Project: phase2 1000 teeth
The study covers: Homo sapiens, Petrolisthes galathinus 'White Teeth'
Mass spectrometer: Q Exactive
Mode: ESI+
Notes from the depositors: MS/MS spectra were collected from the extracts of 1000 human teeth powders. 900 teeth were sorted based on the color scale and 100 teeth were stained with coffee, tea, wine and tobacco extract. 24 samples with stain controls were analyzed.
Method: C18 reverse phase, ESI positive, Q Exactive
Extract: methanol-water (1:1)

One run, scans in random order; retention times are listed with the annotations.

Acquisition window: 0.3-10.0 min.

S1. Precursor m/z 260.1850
81.070 38 C6H9+ / 83.085 12 C6H11+ / 85.065 19 C5H9O+ / 95.085 79 C7H11+ / 97.065 15 C6H9O+ / 105.070 10 C8H9+ / 109.101 17 C8H13+ / 119.085 15 C9H11+ / 121.101 8 C9H13+ / 133.101 16 C10H13+ / 135.116 11 C10H15+ / 137.132 17 C10H17+ / 161.132 100 C12H17+ loss of CH9NO4 / 179.143 78 C12H19O+ loss of CH7NO3 / 197.153 66 C12H21O2+ loss of CH5NO2 / 214.180 78 C12H24NO2+ loss of CH2O2 / 215.164 99 C12H23O3+ loss of CH3NO / 260.184 20 C13H26NO4+ (precursor)
Annotation: Composition C13H26NO4+; not identified further. Elutes at 2.8 min.

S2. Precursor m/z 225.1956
81.070 11 C6H9+ / 93.070 8 C7H9+ / 95.085 9 C7H11+ / 107.085 11 C8H11+ / 109.101 8 C8H13+ / 110.096 7 C7H12N+ / 121.101 9 C9H13+ / 124.112 11 C8H14N+ / 135.117 5 C10H15+ loss of C3H10N2O / 138.128 9 C9H16N+ loss of C4H9NO / 151.111 4 C10H15O+ loss of C3H10N2 / 163.148 9 C12H19+ loss of CH6N2O / 180.174 100 C12H22N+ loss of CH3NO / 190.158 6 C13H20N+ loss of H2O + NH3 / 201.973 4 / 208.169 10 C13H22NO+ loss of NH3 / 220.093 9 / 225.197 11 C13H25N2O+ (precursor)
Annotation: Composition C13H25N2O+; not identified further. Elutes at 3.8 min.

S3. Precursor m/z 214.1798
81.070 44 C6H9+ / 83.086 32 C6H11+ / 93.070 12 C7H9+ / 95.085 100 C7H11+ / 105.070 10 C8H9+ / 109.101 36 C8H13+ / 119.085 11 C9H11+ loss of C3H13NO2 / 121.101 35 C9H13+ loss of C3H11NO2 / 133.101 11 C10H13+ loss of C2H11NO2 / 138.099 16 / 141.000 10 / 151.148 46 C11H19+ loss of CH5NO2 / 161.132 44 C12H17+ loss of 2 H2O + NH3 / 178.131 12 / 179.143 14 C12H19O+ loss of H2O + NH3 / 196.142 14 / 197.153 11 C12H21O2+ loss of NH3 / 214.180 22 C12H24NO2+ (precursor)
Annotation: Composition C12H24NO2+; not identified further. Elutes at 3.2 min.

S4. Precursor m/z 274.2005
81.070 21 C6H9+ / 83.085 23 C6H11+ / 88.076 14 / 95.085 56 C7H11+ / 97.101 22 C7H13+ / 109.101 44 C8H13+ / 111.080 10 C7H11O+ / 119.085 14 C9H11+ / 133.101 20 C10H13+ / 137.096 10 C9H13O+ / 147.117 12 C11H15+ / 151.148 12 C11H19+ / 175.148 100 C13H19+ loss of CH9NO4 / 193.158 69 C13H21O+ loss of CH7NO3 / 211.169 55 C13H23O2+ loss of CH5NO2 / 228.195 58 C13H26NO2+ loss of CH2O2 / 229.180 44 C13H25O3+ loss of CH3NO / 274.201 15 C14H28NO4+ (precursor)
Annotation: Composition C14H28NO4+; not identified further. Elutes at 3.1 min.

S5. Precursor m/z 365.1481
98.984 76 H4O4P+ / 127.015 72 C2H8O4P+ / 155.046 74 C4H12O4P+ / 183.078 100 C6H16O4P+
Annotation: Composition C12H31O8P2+; not identified further. Elutes at 2.6 min.

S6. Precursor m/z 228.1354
98.984 88 H4O4P+ / 116.994 1 / 127.015 85 C2H8O4P+ / 155.046 89 C4H12O4P+ loss of C4H11N / 183.078 100 C6H16O4P+ loss of C2H7N
Annotation: Ion C8H23NO4P+, likely [M+NH4]+ of C8H19O4P; structure open. Class: Organic phosphoric acids and derivatives. Elutes at 2.6 min.
Possible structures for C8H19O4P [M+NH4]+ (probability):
  butyl diethyl phosphate, CCCCOP(=O)(OCC)OCC: 0.40
  diethyl 2-methylpropyl phosphate, CCOP(=O)(OCC)OCC(C)C: 0.03
  other: 0.57

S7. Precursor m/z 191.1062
91.054 4 C7H7+ / 105.070 7 C8H9+ loss of C4H6O2 / 105.963 10 / 115.054 2 / 115.111 1 / 117.070 2 / 117.091 10 / 133.064 100 C9H9O+ loss of C3H6O / 145.101 2 / 147.080 1 / 149.952 2 / 167.963 2 / 191.105 19 C12H15O2+ (precursor)
Annotation: Composition C12H15O2+; not identified further. Elutes at 3.2 min.

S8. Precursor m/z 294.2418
81.070 34 C6H9+ / 89.060 31 / 93.070 32 C7H9+ / 95.085 35 C7H11+ / 99.080 96 C6H11O+ / 107.085 24 C8H11+ / 119.085 24 C9H11+ / 121.101 29 C9H13+ / 133.101 24 C10H13+ / 135.117 37 C10H15+ / 151.112 55 C10H15O+ / 161.132 68 C12H17+ / 163.111 28 C11H15O+ / 179.143 100 C12H19O+ / 196.169 64 C12H22NO+ loss of C6H10O / 259.205 30 C18H27O+ loss of H2O + NH3 / 277.214 53 C18H29O2+ loss of NH3 / 294.242 24 C18H32NO2+ (precursor)
Annotation: Composition C18H32NO2+; not identified further. Elutes at 4.8 min.

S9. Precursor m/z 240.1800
89.060 3 / 103.075 100 C5H11O2+ from *CCOCCOC / 133.086 2 / 147.101 19 C7H15O3+ from *CCOCCOCCOC / 223.154 13 C10H23O5+ loss of NH3 / 240.180 2 C10H26NO5+ (precursor)
Annotation: Best structure, with high confidence: Tetraglyme, COCCOCCOCCOCCOC (C10H22O5, [M+NH4]+). Class: Organooxygen compounds. Elutes at 1.9 min.
Possible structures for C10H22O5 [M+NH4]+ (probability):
  Tetraglyme, COCCOCCOCCOCCOC: 0.97
  other: 0.03

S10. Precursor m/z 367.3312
79.054 1 / 81.070 1 / 83.086 1 / 93.070 1 / 95.085 1 / 97.065 1 / 107.085 1 / 109.101 1 / 121.101 1 / 149.132 2 C11H17+ / 166.159 5 C11H20N+ / 167.143 1 / 183.185 52 C11H23N2+ / 184.169 4 C11H22NO+ / 349.321 42 C22H41N2O+ loss of H2O / 367.331 100 C22H43N2O2+ (precursor)
Annotation: Composition C22H43N2O2+; not identified further. Class: Lactams. Elutes at 4.3 min.

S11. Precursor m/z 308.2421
79.054 2 / 81.070 15 C6H9+ / 87.044 3 / 97.065 7 C6H9O+ / 99.080 39 C6H11O+ / 101.096 11 C6H13O+ / 115.075 35 C6H11O2+ / 117.091 15 C6H13O2+ / 157.122 100 C9H17O2+ / 175.132 7 C9H19O3+ / 193.143 2 / 215.164 4 / 233.175 1 / 291.216 48 C15H31O5+ loss of NH3
Annotation: Ion C15H34NO5+, likely [M+NH4]+ of C15H30O5; structure open. Elutes at 3.5 min.

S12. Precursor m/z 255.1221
83.049 1 / 107.049 2 / 111.044 3 / 113.060 1 / 125.060 4 / 135.044 3 / 153.054 100 C8H9O3+ / 171.065 12 C8H11O4+ loss of C5H8O / 195.065 5 C10H11O4+ loss of C3H8O / 213.075 92 C10H13O5+ loss of C3H6 / 255.123 2 C13H19O5+ (precursor)
Annotation: Ion C13H19O5+, likely [M+H]+ of C13H18O5; structure open. Elutes at 3.1 min.

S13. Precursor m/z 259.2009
80.947 9 / 81.070 38 C6H9+ / 83.085 43 C6H11+ / 85.101 42 C6H13+ / 93.994 10 / 95.085 48 C7H11+ / 97.101 82 C7H13+ / 107.085 10 C8H11+ / 111.116 71 C8H15+ / 115.895 10 / 121.101 12 C9H13+ / 171.803 11 / 172.134 11 / 216.976 10 / 241.159 15 / 242.175 91 C13H24NO3+ loss of NH3 / 259.202 100 C13H27N2O3+ (precursor)
Annotation: Composition C13H27N2O3+; not identified further. Elutes at 4.3 min.

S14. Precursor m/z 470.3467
81.070 9 C6H9+ / 85.101 17 C6H13+ / 87.044 3 / 95.085 2 / 101.059 3 / 102.091 1 / 115.039 6 C5H7O3+ / 123.117 27 C9H15+ / 127.148 5 C9H19+ / 129.091 2 / 199.169 33 C12H23O2+ / 216.196 3 / 256.227 100 C15H30NO2+ / 282.242 3 / 470.347 64 C26H48NO6+ (precursor)
Annotation: Composition C26H48NO6+; not identified further. Elutes at 4.4 min.

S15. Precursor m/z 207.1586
75.100 1 / 81.070 1 / 86.097 1 / 89.060 1 / 99.080 2 / 111.044 5 / 117.091 10 C6H13O2+ loss of C4H10O2 / 119.001 1 / 125.071 1 / 126.056 1 / 131.106 100 C7H15O2+ loss of C3H8O2 / 142.906 2 / 144.051 1 / 149.095 4 / 163.027 5 / 165.066 1 / 187.069 1
Annotation: Ion C10H23O4+, likely [M+H]+ of C10H22O4; structure open. Class: Organooxygen compounds. Elutes at 2.3 min.
Possible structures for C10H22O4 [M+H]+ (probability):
  COCC(C)OCC(C)OCC(C)O: 0.16
  3-[3-(3-methoxypropoxy)propoxy]propan-1-ol, COCCCOCCCOCCCO: 0.04
  other: 0.80

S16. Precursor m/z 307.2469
81.070 2 / 97.101 5 C7H13+ / 101.097 10 C6H13O+ / 108.025 3 / 113.059 3 / 114.063 6 / 115.111 87 C7H15O+ / 117.091 56 C6H13O2+ / 145.122 16 C8H17O2+ / 146.125 20 / 173.153 100 C10H21O2+ / 266.082 13 / 284.094 53 / 307.249 10 C16H35O5+ (precursor)
Annotation: Ion C16H35O5+, likely [M+H]+ of C16H34O5; structure open. Class: Organooxygen compounds. Elutes at 4.2 min.
